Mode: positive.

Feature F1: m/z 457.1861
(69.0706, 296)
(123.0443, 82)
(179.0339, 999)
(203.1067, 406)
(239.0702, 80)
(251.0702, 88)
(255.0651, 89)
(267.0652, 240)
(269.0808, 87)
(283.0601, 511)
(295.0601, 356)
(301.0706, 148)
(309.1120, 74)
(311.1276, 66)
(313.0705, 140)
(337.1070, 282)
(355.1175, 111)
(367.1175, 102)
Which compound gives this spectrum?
Assigned ions: 283.0601 C16H11O5+, 203.1067 C13H15O2+, 179.0339 C9H7O4+. The ion is C25H29O8+. Retention 45.2 min.

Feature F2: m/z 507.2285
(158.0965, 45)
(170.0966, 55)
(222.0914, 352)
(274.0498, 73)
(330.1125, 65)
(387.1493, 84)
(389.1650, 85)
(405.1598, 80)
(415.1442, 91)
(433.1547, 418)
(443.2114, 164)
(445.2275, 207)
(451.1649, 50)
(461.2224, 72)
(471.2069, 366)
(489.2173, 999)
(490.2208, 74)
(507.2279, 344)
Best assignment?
Fragments: 489.2173 C32H29N2O3+, 471.2069 C32H27N2O2+, 433.1547 C28H21N2O3+, 222.0914 C15H12NO+. Ion C32H31N2O4+, likely [M+H]+ of C32H30N2O4; structure open. Retention 45.1 min.

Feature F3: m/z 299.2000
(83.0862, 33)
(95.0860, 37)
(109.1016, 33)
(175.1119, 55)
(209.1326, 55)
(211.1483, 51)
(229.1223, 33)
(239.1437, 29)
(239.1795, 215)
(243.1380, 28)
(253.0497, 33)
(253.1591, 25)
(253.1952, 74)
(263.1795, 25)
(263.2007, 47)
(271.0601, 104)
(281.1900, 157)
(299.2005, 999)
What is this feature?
Main product ions: 281.1900 C20H25O+, 239.1795 C18H23+. The ion is C20H27O2+. Retention 45.1 min.
Chance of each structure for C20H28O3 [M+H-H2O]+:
Gestronol, CC(=O)C1(O)CCC2C3CCC4=CC(=O)CCC4C3CCC21C, p=0.12
not listed, p=0.88

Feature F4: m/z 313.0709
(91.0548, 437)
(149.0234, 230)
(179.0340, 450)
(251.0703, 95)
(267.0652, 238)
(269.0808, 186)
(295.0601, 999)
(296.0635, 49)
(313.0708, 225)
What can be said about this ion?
Peaks explained: 295.0601 C17H11O5+, 269.0808 C16H13O4+, 267.0652 C16H11O4+, 179.0340 C9H7O4+, 149.0234 C8H5O3+, 91.0548 C7H7+. The ion is C17H13O6+. Retention 45.1 min.

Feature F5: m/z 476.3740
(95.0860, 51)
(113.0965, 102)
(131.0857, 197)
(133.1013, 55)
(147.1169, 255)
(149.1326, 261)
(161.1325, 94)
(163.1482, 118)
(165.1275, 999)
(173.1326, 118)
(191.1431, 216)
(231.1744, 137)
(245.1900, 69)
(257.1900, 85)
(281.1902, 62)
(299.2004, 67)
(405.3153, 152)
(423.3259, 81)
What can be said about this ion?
Assigned ions: 405.3153 C29H41O+, 191.1431 C13H19O+, 165.1275 C11H17O+, 149.1326 C11H17+, 147.1169 C11H15+, 131.0857 C10H11+. The ion is C29H50NO4+. Retention 45.2 min.

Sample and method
Species: Aspergillus nidulans
MS platform: Q Exactive
Preparation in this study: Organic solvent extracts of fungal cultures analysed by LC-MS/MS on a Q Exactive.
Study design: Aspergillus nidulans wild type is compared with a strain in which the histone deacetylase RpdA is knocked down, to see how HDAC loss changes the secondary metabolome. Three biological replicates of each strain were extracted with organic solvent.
Strain: FGSC A4
Genotype: wild type
Extract: organic solvent extract
Dataset: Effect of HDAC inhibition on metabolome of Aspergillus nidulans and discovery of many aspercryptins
Tags: HDAC inhibition, natural products, Secondary Metabolites, aspercryptin, fellutamide
MassIVE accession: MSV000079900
